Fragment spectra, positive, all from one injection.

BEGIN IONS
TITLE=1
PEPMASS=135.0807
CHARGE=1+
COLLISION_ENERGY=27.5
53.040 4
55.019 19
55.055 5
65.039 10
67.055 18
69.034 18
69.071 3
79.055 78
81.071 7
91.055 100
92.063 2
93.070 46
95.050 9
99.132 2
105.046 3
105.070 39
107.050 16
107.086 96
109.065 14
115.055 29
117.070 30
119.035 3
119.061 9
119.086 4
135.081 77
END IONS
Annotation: The ion is C9H11O+.
Fragment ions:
53.040 C4H5+ loss of C5H6O
55.019 C3H3O+ loss of C6H8
55.055 C4H7+ loss of C5H4O
65.039 C5H5+ loss of C4H6O
67.055 C5H7+ loss of C4H4O
69.034 C4H5O+ loss of C5H6
79.055 C6H7+ loss of C3H4O
81.071 C6H9+ loss of C3H2O
91.055 C7H7+ loss of C2H4O
93.070 C7H9+ loss of C2H2O
95.050 C6H7O+ loss of C3H4
105.070 C8H9+ loss of CH2O
107.050 C7H7O+ loss of C2H4
107.086 C8H11+ loss of CO
109.065 C7H9O+ loss of C2H2
117.070 C9H9+ loss of H2O
135.081 C9H11O+ precursor

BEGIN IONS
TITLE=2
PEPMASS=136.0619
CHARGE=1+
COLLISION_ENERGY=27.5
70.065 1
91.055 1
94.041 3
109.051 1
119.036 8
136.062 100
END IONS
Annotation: The ion is C5H6N5+. Likely class: Imidazopyrimidines.
Fragment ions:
94.041 C4H4N3+ loss of CH2N2
109.051 C4H5N4+ loss of HCN
119.036 C5H3N4+ loss of NH3
136.062 C5H6N5+ precursor

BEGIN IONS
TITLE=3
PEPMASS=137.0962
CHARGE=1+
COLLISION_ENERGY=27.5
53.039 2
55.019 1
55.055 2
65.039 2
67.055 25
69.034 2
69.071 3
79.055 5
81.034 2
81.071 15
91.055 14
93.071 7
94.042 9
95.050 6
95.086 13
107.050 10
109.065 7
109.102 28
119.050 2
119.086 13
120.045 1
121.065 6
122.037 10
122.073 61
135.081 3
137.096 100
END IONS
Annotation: Likely formula C9H12O ([M+H]+, ion C9H13O+).
Structure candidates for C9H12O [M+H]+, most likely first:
Mesitol, Cc1cc(C)c(O)c(C)c1, p=40%
2,4,4-trimethylcyclohexa-2,5-dien-1-one, CC1=CC(C)(C)C=CC1=O, p=20%
2,3,6-Trimethylphenol, Cc1ccc(C)c(O)c1C, p=6%
3,4,5-trimethylphenol, Cc1cc(O)cc(C)c1C, p=5%
2,3,5-trimethylphenol, Cc1cc(C)c(C)c(O)c1, p=4%
not listed, p=25%
Fragment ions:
67.055 C5H7+ loss of C4H6O
69.071 C5H9+ loss of C4H4O
79.055 C6H7+ loss of C3H6O
81.071 C6H9+ loss of C3H4O
91.055 C7H7+ loss of C2H6O
93.071 C7H9+ loss of C2H4O
94.042 C6H6O+•
95.050 C6H7O+ loss of C3H6
95.086 C7H11+ loss of C2H2O
107.050 C7H7O+ loss of C2H6
109.065 C7H9O+ loss of C2H4
109.102 C8H13+ loss of CO
119.086 C9H11+ loss of H2O
121.065 C8H9O+ loss of CH4
122.073 C8H10O+•
137.096 C9H13O+ precursor

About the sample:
Source given for the study: Begonia cucullata
Acquired on: Q Exactive
Dataset: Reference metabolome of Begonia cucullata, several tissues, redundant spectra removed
